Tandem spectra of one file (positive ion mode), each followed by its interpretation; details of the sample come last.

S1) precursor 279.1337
(91.0541,28) C7H7+ benzyl/tropylium
(114.0568,41)
(116.0699,884) C5H10NO2+
(117.0734,72)
(119.0465,57)
(136.0751,1000) C8H10NO+ tyrosine immonium
(137.0792,95)
(147.0429,58) C9H7O2+
(234.1080,31)
(262.1063,40) C14H16NO4+ loss of NH3
(263.1008,25)
(279.1339,950) C14H19N2O4+ (precursor)
Assignment: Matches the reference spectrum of tyrosyl-proline. Formula C14H18N2O4, ion [M+H]+, structure NC(Cc1ccc(O)cc1)C(=O)N1CCCC1C(=O)O. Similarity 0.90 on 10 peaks. tR 2.0 min.

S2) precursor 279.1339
(114.0534,54)
(116.0700,826) C5H10NO2+
(117.0713,43)
(119.0479,94)
(136.0755,1000) C8H10NO+ tyrosine immonium
(137.0775,81)
(220.0966,21)
(262.1069,78) C14H16NO4+ loss of NH3
(279.1343,901) C14H19N2O4+ (precursor)
Assignment: Putatively tyrosyl-proline (C14H18N2O4, [M+H]+): NC(Cc1ccc(O)cc1)C(=O)N1CCCC1C(=O)O. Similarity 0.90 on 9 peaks. tR 2.0 min.

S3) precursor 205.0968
(118.0640,108) C8H8N+ loss of C3H5NO2
(130.0659,26)
(132.0798,49) C9H10N+ loss of C2H3NO2
(142.0633,22)
(143.0699,39)
(144.0797,98) C10H10N+ loss of CH3NO2
(146.0592,369) C9H8NO+ loss of C2H5NO
(147.0624,36)
(159.0904,56) C10H11N2+ loss of CH2O2
(170.0609,36)
(188.0700,1000) C11H10NO2+ loss of NH3
(189.0730,87)
(205.0959,132) C11H13N2O2+ (precursor)
Assignment: C11H12N2O2, seen as [M+H]+. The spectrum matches Tryptophan, NC(Cc1c[nH]c2ccccc12)C(=O)O (MSI level 2). Ambiguous: O=C(O)CNCc1c[nH]c2ccccc12 fits too. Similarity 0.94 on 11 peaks. tR 2.0 min.

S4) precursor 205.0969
(118.0650,110) C8H8N+ loss of C3H5NO2
(132.0807,36) C9H10N+ loss of C2H3NO2
(142.0646,20) C10H8N+ loss of CH5NO2
(143.0718,23)
(144.0811,99) C10H10N+ loss of CH3NO2
(146.0596,350) C9H8NO+ loss of C2H5NO
(147.0628,37)
(159.0927,86)
(170.0590,47) C11H8NO+ loss of H2O + NH3
(188.0701,1000) C11H10NO2+ loss of NH3
(189.0734,78)
(205.0960,123) C11H13N2O2+ (precursor)
Assignment: [M+H]+, C11H12N2O2, NC(Cc1c[nH]c2ccccc12)C(=O)O, Tryptophan [level 2] The isomer O=C(O)CNCc1c[nH]c2ccccc12 fits about as well. Class: Indoles and derivatives. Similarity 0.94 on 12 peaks. tR 2.0 min.

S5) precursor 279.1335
(116.0700,865) C5H10NO2+
(117.0728,51)
(119.0474,63)
(136.0751,1000) C8H10NO+ tyrosine immonium
(137.0771,84)
(147.0447,46)
(262.1060,61) C14H16NO4+ loss of NH3
(279.1325,657) C14H19N2O4+ (precursor)
Assignment: Level 2: tyrosyl-proline | C14H18N2O4 | [M+H]+ | NC(Cc1ccc(O)cc1)C(=O)N1CCCC1C(=O)O. tR 2.0 min.

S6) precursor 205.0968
(115.0537,23) C9H7+ loss of C2H6N2O2
(118.0643,88) C8H8N+ loss of C3H5NO2
(132.0806,60) C9H10N+ loss of C2H3NO2
(143.0729,31)
(144.0798,93) C10H10N+ loss of CH3NO2
(146.0594,314) C9H8NO+ loss of C2H5NO
(147.0637,34)
(159.0909,58) C10H11N2+ loss of CH2O2
(170.0597,51) C11H8NO+ loss of H2O + NH3
(188.0703,1000) C11H10NO2+ loss of NH3
(189.0737,68)
(205.0967,109) C11H13N2O2+ (precursor)
Assignment: Neutral formula C11H12N2O2 ([M+H]+); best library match Tryptophan, SMILES c12ccccc1c(CC(N)C(=O)O)c[nH]2. Ambiguous: O=C(O)CNCc1c[nH]c2ccccc12 fits too. Compound class: Indoles and derivatives. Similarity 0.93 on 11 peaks. tR 2.0 min.

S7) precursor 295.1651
(86.0956,1000) C5H12N+
(87.0992,47)
(116.0676,39)
(128.0712,42) C6H10NO2+
(136.0370,48)
(136.0733,178)
(147.0793,38)
(177.1046,48)
(182.0828,339) C12H10N2+•
(185.0749,47)
(190.1293,44)
(198.1133,50)
(231.0964,44)
(249.1166,45)
(254.1531,57)
(277.1109,147)
(293.1613,92)
(295.1628,324) C15H23N2O4+ (precursor)
Assignment: Likely formula C15H22N2O4 ([M+H]+, ion C15H23N2O4+). (p = 0.98). tR 2.2 min.
Candidates for C15H22N2O4 [M+H]+, with the chance of each: H-Leu-Tyr-OH, CC(C)CC(N)C(=O)NC(Cc1ccc(O)cc1)C(=O)O: 0.22 | Ile-Tyr, CCC(C)C(N)C(=O)NC(Cc1ccc(O)cc1)C(=O)O: 0.10 | other: 0.68

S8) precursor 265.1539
(81.0309,32)
(84.0811,43) C5H10N+
(103.0373,152)
(116.0667,33)
(118.0820,50)
(120.0801,1000) C8H10N+
(121.0564,32)
(121.0859,113)
(128.0698,62) C6H10NO2+
(145.0329,34)
(169.1351,42)
(188.0714,54)
(188.1198,52)
(208.0431,42)
(219.1500,54)
(221.0522,91)
(247.0689,58)
(265.1539,359) C14H21N2O3+ (precursor)
Assignment: Likely formula C14H20N2O3 ([M+H]+, ion C14H21N2O3+). Class: Carboxylic acids and derivatives. (p = 0.92). tR 2.4 min.
Candidates for C14H20N2O3 [M+H]+, with the chance of each: Phenylalanylvaline, CC(C)C(NC(=O)C(N)Cc1ccccc1)C(=O)O: 0.19 | other: 0.81

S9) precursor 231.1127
(118.0636,42)
(130.0638,113) C9H8N+ indolylmethyl (quinolinium)
(131.0672,32)
(143.0735,72)
(144.0803,70) C10H10N+ loss of C3H5NO2
(146.0599,60) C9H8NO+ loss of C4H7NO
(146.0946,32)
(154.0625,29)
(157.0872,63)
(158.0957,1000) C11H12N+ loss of C2H3NO2
(159.1011,113)
(168.0817,153)
(170.0952,31) C12H12N+ loss of CH3NO2
(188.0706,214) C11H10NO2+ loss of C2H5N
(189.0749,28)
(214.0849,420) C13H12NO2+ loss of NH3
(215.0890,75)
(231.1116,757) C13H15N2O2+ (precursor)
Assignment: C13H14N2O2, seen as [M+H]+. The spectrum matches Tetrahydroharman-3-carboxylic acid, CC1NC(C(=O)O)Cc2c1[nH]c1ccccc21 (MSI level 2). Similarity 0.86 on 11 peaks. tR 2.4 min.

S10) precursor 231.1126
(130.0659,108)
(143.0728,86)
(144.0799,106) C10H10N+ loss of C3H5NO2
(146.0591,33) C9H8NO+ loss of C4H7NO
(154.0648,58) C11H8N+ loss of C2H7NO2
(156.0800,54)
(157.0867,68)
(158.0959,1000) C11H12N+ loss of C2H3NO2
(159.0990,114)
(168.0809,187) C12H10N+ loss of CH5NO2
(185.1081,42)
(188.0699,224) C11H10NO2+ loss of C2H5N
(189.0719,35)
(196.0761,26) C13H10NO+ loss of H2O + NH3
(214.0860,474) C13H12NO2+ loss of NH3
(215.0914,50)
(231.1118,798) C13H15N2O2+ (precursor)
Assignment: Tetrahydroharman-3-carboxylic acid, C13H14N2O2, [M+H]+, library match (level 2). SMILES CC1NC(C(=O)O)Cc2c1[nH]c1ccccc21. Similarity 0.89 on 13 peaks. tR 2.4 min.

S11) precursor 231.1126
(118.0645,24)
(130.0643,108) C9H8N+ indolylmethyl (quinolinium)
(143.0726,135) C10H9N+•
(144.0802,67) C10H10N+ loss of C3H5NO2
(146.0599,62) C9H8NO+ loss of C4H7NO
(154.0645,75) C11H8N+ loss of C2H7NO2
(156.0806,37)
(157.0867,55)
(158.0960,1000) C11H12N+ loss of C2H3NO2
(159.0985,124)
(167.0724,27)
(168.0815,130)
(188.0712,194)
(189.0734,26)
(214.0858,516) C13H12NO2+ loss of NH3
(215.0889,70)
(231.1128,870) C13H15N2O2+ (precursor)
Assignment: C13H14N2O2, seen as [M+H]+. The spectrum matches Tetrahydroharman-3-carboxylic acid, c12c([nH]c3ccccc13)C(C)NC(C(=O)O)C2 (MSI level 2). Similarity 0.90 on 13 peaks. tR 2.4 min.

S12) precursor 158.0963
(113.0434,16)
(116.9888,21)
(117.0565,57) C8H7N+•
(118.0626,15)
(125.0004,17)
(126.1106,13)
(127.0388,20)
(128.0480,17)
(128.9522,27)
(129.1019,16)
(132.0842,14)
(140.0450,13)
(142.0780,31) C11H10+•
(143.0720,287) C10H9N+•
(146.9618,17)
(152.9946,21)
(156.0801,46)
(158.0963,1000) C11H12N+ (precursor)
Assignment: Composition C11H12N+; not identified further. Possibly formed in the source. (p = 0.96). tR 2.4 min.

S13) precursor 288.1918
(75.0533,112)
(86.0959,239) C5H12N+
(116.0685,364)
(117.0731,245)
(128.1061,195) C7H14NO+
(129.1025,1000) C6H13N2O+
(130.0857,78) C6H12NO2+
(130.1218,114) C7H16NO+
(132.1018,345) C6H14NO2+
(143.1155,592)
(144.0753,76)
(144.1195,74)
(157.0961,639) C7H13N2O2+
(158.0915,98) C6H12N3O2+
(168.0786,93)
(171.1120,416) C8H15N2O2+
(244.1347,104)
(272.1190,95)
Assignment: Likely formula C13H25N3O4 ([M+H]+, ion C13H26N3O4+). (p = 0.93). tR 2.5 min.
Candidates for C13H25N3O4 [M+H]+, with the chance of each: Gly-Val-Leu, CC(C)CC(NC(=O)C(NC(=O)CN)C(C)C)C(=O)O: 0.16 | Gly-Leu-Val, CC(C)CC(NC(=O)CN)C(=O)NC(C(=O)O)C(C)C: 0.11 | Gly-Val-Ile, CCC(C)C(NC(=O)C(NC(=O)CN)C(C)C)C(=O)O: 0.09 | Gly-Ile-Val, CCC(C)C(NC(=O)CN)C(=O)NC(C(=O)O)C(C)C: 0.07 | other: 0.57

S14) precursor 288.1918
(86.0969,300) C5H12N+
(116.0705,558) C5H10NO2+
(117.0748,142)
(118.0861,199) C5H12NO2+
(120.0780,114)
(128.1050,122)
(129.1030,608)
(132.1013,214) C6H14NO2+
(133.1041,91)
(143.1180,1000) C7H15N2O+
(157.0981,395)
(158.0982,163)
(160.1334,113) C8H18NO2+
(171.1110,662)
(172.1104,183)
(175.1094,206) C10H13N3+•
(276.0832,86)
(288.1954,254)
Assignment: Likely formula C13H25N3O4 ([M+H]+, ion C13H26N3O4+). (p = 0.94). tR 2.5 min.
Candidates for C13H25N3O4 [M+H]+, with the chance of each: Gly-Ile-Val, CCC(C)C(NC(=O)CN)C(=O)NC(C(=O)O)C(C)C: 0.17 | Gly-Leu-Val, CC(C)CC(NC(=O)CN)C(=O)NC(C(=O)O)C(C)C: 0.09 | Gly-Val-Ile, CCC(C)C(NC(=O)C(NC(=O)CN)C(C)C)C(=O)O: 0.03 | other: 0.71

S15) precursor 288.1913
(84.0442,80) C4H6NO+
(86.0956,412) C5H12N+
(115.0584,77)
(116.0696,175) C5H10NO2+
(117.0732,99)
(118.0848,88)
(129.0720,69)
(129.1024,1000) C6H13N2O+
(132.1009,329) C6H14NO2+
(143.1184,409) C7H15N2O+
(144.1180,75)
(157.0963,412) C7H13N2O2+
(171.1111,202)
(175.1059,91)
(185.1653,84) C10H21N2O+
(189.1225,62) C8H17N2O3+ loss of C5H9NO
(268.1181,61)
(288.1948,154)
Assignment: Likely formula C13H25N3O4 ([M+H]+, ion C13H26N3O4+). (p = 0.95). tR 2.5 min.
Candidates for C13H25N3O4 [M+H]+, with the chance of each: Gly-Val-Leu, CC(C)CC(NC(=O)C(NC(=O)CN)C(C)C)C(=O)O: 0.16 | Gly-Leu-Val, CC(C)CC(NC(=O)CN)C(=O)NC(C(=O)O)C(C)C: 0.11 | Gly-Val-Ile, CCC(C)C(NC(=O)C(NC(=O)CN)C(C)C)C(=O)O: 0.09 | Gly-Ile-Val, CCC(C)C(NC(=O)CN)C(=O)NC(C(=O)O)C(C)C: 0.07 | other: 0.57

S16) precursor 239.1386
(96.0554,53)
(110.0613,50)
(134.0952,264) C9H12N+
(149.1137,52)
(154.0495,84) C7H8NO3+ loss of C5H11N
(158.0909,54)
(175.1235,424) C11H15N2+ loss of CH2O2 + H2O
(176.1265,146)
(177.1066,49)
(195.0809,49)
(197.0936,64)
(197.1280,73) C10H17N2O2+ loss of C2H2O
(220.1003,53)
(221.1275,942) C12H17N2O2+ loss of H2O
(222.0751,53)
(222.1298,61)
(235.1149,58)
(239.1382,1000) C12H19N2O3+ (precursor)
Assignment: Composition C12H19N2O3+; not identified further. (p = 0.97). tR 2.6 min.

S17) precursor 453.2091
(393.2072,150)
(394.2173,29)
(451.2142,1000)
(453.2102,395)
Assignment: Not annotated. tR 2.7 min.

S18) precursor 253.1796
(81.0693,135) C6H9+
(93.0678,68)
(95.0842,105)
(119.0865,99)
(123.1161,100) C9H15+
(135.1159,151) C10H15+
(173.1321,111) C13H17+ loss of C2H8O3
(175.1467,155)
(177.0241,133)
(190.0316,96)
(191.1416,102) C13H19O+ loss of C2H6O2
(217.1547,160)
(223.1678,316) C14H23O2+ loss of CH2O
(224.1741,75)
(235.1692,1000) C15H23O2+ loss of H2O
(236.0369,277)
(236.1732,113)
(253.1813,213) C15H25O3+ (precursor)
Assignment: Composition C15H25O3+; not identified further. (p = 1.00). tR 2.8 min.

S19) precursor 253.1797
(81.0707,184) C6H9+
(95.0865,292)
(109.1007,139) C8H13+
(119.0852,440) C9H11+
(133.1002,206) C10H13+
(163.1483,164) C12H19+ loss of C3H6O3
(175.1439,208)
(176.0146,153)
(177.0253,277)
(191.1435,520) C13H19O+ loss of C2H6O2
(197.1170,166) C11H17O3+ loss of C4H8
(217.1583,195) C15H21O+ loss of 2 H2O
(218.1563,148)
(223.1703,139)
(235.1677,1000) C15H23O2+ loss of H2O
(236.0340,588)
(236.0900,142)
(236.1729,237)
Assignment: Composition C15H25O3+; not identified further. (p = 0.99). tR 2.8 min.

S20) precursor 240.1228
(138.0546,1000) C7H8NO2+
(139.0577,81)
(144.0791,103)
(152.0343,30)
(166.0495,628) C8H8NO3+ loss of C4H10O
(167.0535,41)
(222.1119,341) C12H16NO3+ loss of H2O
(223.1161,60)
(240.1226,90) C12H18NO4+ (precursor)
Assignment: Likely formula C12H17NO4 ([M+H]+, ion C12H18NO4+). (p = 0.99). tR 2.8 min.

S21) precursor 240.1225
(89.0594,24)
(138.0549,1000) C7H8NO2+
(139.0568,74)
(144.0792,187)
(145.0838,22)
(166.0490,372) C8H8NO3+ loss of C4H10O
(167.0525,42)
(180.0649,22)
(193.1335,27)
(222.1124,300) C12H16NO3+ loss of H2O
(223.1149,36)
(240.1245,56) C12H18NO4+ (precursor)
Assignment: Likely formula C12H17NO4 ([M+H]+, ion C12H18NO4+). (p = 0.96). tR 2.8 min.

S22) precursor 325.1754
(83.0852,23)
(124.0760,29)
(126.0905,75) C7H12NO+
(136.0758,147) C8H10NO+
(164.0706,478) C9H10NO2+
(165.0735,57)
(182.0808,1000) C9H12NO3+
(183.0839,104)
Assignment: Best ion formula, uncertain: C16H25N2O5+. Another ion of the same compound would help confirm this. (p = 0.81). tR 2.9 min.

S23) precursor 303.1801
(107.0848,41) C8H11+
(115.0745,423) C6H11O2+
(119.0855,217) C9H11+
(121.1007,56) C9H13+
(143.1173,43)
(159.1167,468) C12H15+
(160.1197,74)
(161.1336,85)
(163.1116,67) C11H15O+
(175.1476,42) C13H19+
(185.1334,42)
(203.1427,1000) C14H19O+
(204.1466,149)
(221.1529,410) C14H21O2+ loss of CH6O4
(222.1578,80)
(231.1371,40) C15H19O2+ loss of H8O4
(249.1478,78) C15H21O3+ loss of 3 H2O
(267.1590,63) C15H23O4+ loss of 2 H2O
Assignment: Likely formula C15H26O6 ([M+H]+, ion C15H27O6+). (p = 0.73). tR 3.0 min.

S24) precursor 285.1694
(115.0748,607) C6H11O2+
(119.0849,390) C9H11+
(121.1013,75) C9H13+
(159.1165,499) C12H15+
(161.1318,144) C12H17+
(163.1108,161) C11H15O+
(179.1069,57) C11H15O2+
(185.1313,89) C14H17+
(189.1296,58)
(203.1431,1000) C14H19O+ loss of CH6O4
(204.1452,166)
(205.1527,60)
(221.1518,406)
(231.1369,110) C15H19O2+ loss of 3 H2O
(233.1522,58)
(249.1510,92)
(267.1570,119)
(285.1673,109) C15H25O5+ (precursor)
Assignment: Likely formula C15H24O5 ([M+H]+, ion C15H25O5+). (p = 0.74). tR 3.0 min.

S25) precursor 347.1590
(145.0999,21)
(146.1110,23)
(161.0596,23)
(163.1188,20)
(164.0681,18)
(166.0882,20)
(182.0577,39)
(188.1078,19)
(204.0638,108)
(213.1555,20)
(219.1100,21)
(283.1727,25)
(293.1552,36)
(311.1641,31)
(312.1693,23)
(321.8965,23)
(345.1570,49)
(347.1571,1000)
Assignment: Not annotated. tR 3.1 min.

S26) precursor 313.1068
(121.0274,87) C7H5O2+
(147.0423,51)
(173.0596,60) C11H9O2+
(178.0789,60)
(207.0785,43)
(211.0748,432) C14H11O2+
(225.0946,47)
(247.0742,82) C17H11O2+ loss of CH6O3
(249.0929,91)
(250.0949,53)
(253.0864,453) C16H13O3+ loss of C2H4O2
(254.0910,107)
(265.0826,54)
(267.1037,184)
(277.0851,382) C18H13O3+ loss of 2 H2O
(278.0915,100)
(295.0961,1000) C18H15O4+ loss of H2O
(296.1013,241)
Assignment: Likely formula C18H16O5 ([M+H]+, ion C18H17O5+). (p = 0.94). tR 3.2 min.

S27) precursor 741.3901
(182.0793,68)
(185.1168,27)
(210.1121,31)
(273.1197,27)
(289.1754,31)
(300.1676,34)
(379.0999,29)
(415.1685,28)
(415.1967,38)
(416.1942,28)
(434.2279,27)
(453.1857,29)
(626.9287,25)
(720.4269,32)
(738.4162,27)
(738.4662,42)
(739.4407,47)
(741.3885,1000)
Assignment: No confident match or formula. tR 3.2 min.

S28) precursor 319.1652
(134.0583,171)
(136.0687,57)
(148.0752,777) C9H10NO+
(149.0772,62)
(166.0864,989) C9H12NO2+
(167.0882,122)
(176.0692,182)
(194.0802,1000) C10H12NO3+
(195.0855,63)
(231.1496,53) C14H19N2O+ loss of C3H4O3
(259.1441,123) C15H19N2O2+ loss of C2H4O2
(273.1608,358)
(274.1614,73)
(291.1705,217) C16H23N2O3+ loss of CO
(301.1122,91)
(301.1530,455) C17H21N2O3+ loss of H2O
(302.1574,170)
(319.1632,563) C17H23N2O4+ (precursor)
Assignment: Likely formula C17H22N2O4 ([M+H]+, ion C17H23N2O4+). (p = 0.94). tR 3.4 min.

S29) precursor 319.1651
(133.0706,82)
(134.0611,178)
(135.0665,48)
(148.0753,777) C9H10NO+
(149.0800,86)
(166.0859,1000) C9H12NO2+
(167.0880,82)
(176.0701,91) C10H10NO2+
(194.0813,925) C10H12NO3+
(195.0838,83)
(231.1456,89)
(257.1215,53)
(259.1424,99) C15H19N2O2+ loss of C2H4O2
(273.1583,214) C16H21N2O2+ loss of CH2O2
(276.1683,45)
(291.1711,195)
(301.1540,506) C17H21N2O3+ loss of H2O
(302.1547,102)
Assignment: Composition C17H23N2O4+; not identified further. (p = 1.00). tR 3.5 min.

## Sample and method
Species: Homo sapiens
Acquired on: maXis impact HD
Study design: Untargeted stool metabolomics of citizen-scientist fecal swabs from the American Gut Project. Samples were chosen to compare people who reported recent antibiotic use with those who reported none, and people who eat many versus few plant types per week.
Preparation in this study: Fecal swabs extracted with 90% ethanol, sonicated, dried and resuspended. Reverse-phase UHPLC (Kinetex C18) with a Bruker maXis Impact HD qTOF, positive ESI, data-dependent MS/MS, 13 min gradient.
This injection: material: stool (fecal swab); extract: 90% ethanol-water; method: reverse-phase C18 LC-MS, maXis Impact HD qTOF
Dataset: American Gut Phase 1 - Metabolomics
